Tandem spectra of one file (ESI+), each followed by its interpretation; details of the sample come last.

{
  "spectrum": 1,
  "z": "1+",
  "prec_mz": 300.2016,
  "peaks": [[87.045, 19], [89.060, 1000, "C4H9O2+ (*CCOCCO)"], [90.063, 53], [107.071, 16], [133.086, 607, "C6H13O3+ (*CCOCCOCCO)"], [134.089, 53], [151.096, 13], [177.112, 184], [178.115, 18], [195.123, 36], [239.149, 40], [283.175, 507, "C12H27O7+ loss of NH3"], [284.178, 88], [285.179, 11]]
}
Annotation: C12H26O7, seen as [M+NH4]+; assigned to Hexaethylene glycol, OCCOCCOCCOCCOCCOCCO. Likely class: Organooxygen compounds. Retention time: 1.6 min.
Chance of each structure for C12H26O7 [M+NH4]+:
  Hexaethylene glycol, OCCOCCOCCOCCOCCOCCO, p=94%
  not listed, p=6%

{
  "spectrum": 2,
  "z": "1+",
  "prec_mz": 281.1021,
  "peaks": [[81.034, 31], [87.045, 24], [89.060, 1000, "C4H9O2+"], [99.045, 11], [107.071, 21], [133.086, 511, "C6H13O3+"], [151.096, 12], [177.112, 114], [195.122, 22], [221.080, 22], [239.148, 24], [263.091, 51, "C14H15O5+ loss of H2O"], [265.142, 13], [281.100, 24, "C14H17O6+ precursor"]]
}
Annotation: Best ion formula, uncertain: C14H17O6+. Retention time: 1.6 min.

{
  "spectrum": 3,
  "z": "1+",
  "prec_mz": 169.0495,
  "peaks": [[81.034, 63, "C5H5O+ loss of C3H4O3"], [81.070, 107, "C6H9+ loss of C2O4"], [95.086, 64], [109.029, 353, "C6H5O2+ loss of C2H4O2"], [109.065, 305], [111.044, 191, "C6H7O2+ loss of C2H2O2"], [123.081, 152], [123.117, 51], [126.031, 188, "C6H6O3+•"], [141.055, 1000, "C7H9O3+ loss of CO"], [142.058, 89], [151.075, 114], [155.034, 77, "C7H7O4+ loss of CH2"], [169.049, 648, "C8H9O4+ precursor"]]
}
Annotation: Composition C8H9O4+; not identified further. Retention time: 1.7 min.

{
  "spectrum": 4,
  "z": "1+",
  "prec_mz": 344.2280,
  "peaks": [[87.045, 29], [89.060, 1000, "C4H9O2+ (*CCOCCO)"], [90.063, 52], [107.071, 12], [133.086, 719, "C6H13O3+ (*CCOCCOCCO)"], [134.089, 56], [177.112, 191, "C8H17O4+ (*CCOCCOCCOCCO)"], [178.116, 19], [193.049, 22], [221.138, 31], [239.149, 34], [283.175, 31], [327.201, 380, "C14H31O8+ loss of NH3"], [328.204, 74]]
}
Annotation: C14H30O8, seen as [M+NH4]+; assigned to heptaethylene glycol, OCCOCCOCCOCCOCCOCCOCCO. Likely class: Organooxygen compounds. Retention time: 1.7 min.
Chance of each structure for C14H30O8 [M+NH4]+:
  heptaethylene glycol, OCCOCCOCCOCCOCCOCCOCCO, p=96%
  not listed, p=4%

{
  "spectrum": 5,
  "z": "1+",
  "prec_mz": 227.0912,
  "peaks": [[95.050, 131, "C6H7O+"], [109.065, 128, "C7H9O+"], [109.102, 170, "C8H13+"], [123.081, 128, "C8H11O+"], [139.075, 160, "C8H11O2+ loss of C3H4O3"], [166.062, 213, "C9H10O3+•"], [167.070, 1000, "C9H11O3+ loss of C2H4O2"], [168.074, 107], [178.062, 598, "C10H10O3+•"], [181.086, 174, "C10H13O3+ loss of CH2O2"], [195.065, 206, "C10H11O4+ loss of CH4O"], [209.081, 424, "C11H13O4+ loss of H2O"], [212.038, 143], [227.094, 240]]
}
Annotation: Composition C11H15O5+; not identified further. Retention time: 1.7 min.

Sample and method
Listed for the study as a whole: Homo sapiens, environmental samples
Instrument: Orbitrap (Q-Exactive)
Preparation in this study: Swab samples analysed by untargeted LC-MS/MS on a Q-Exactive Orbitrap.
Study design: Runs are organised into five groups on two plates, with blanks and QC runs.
Material: swab
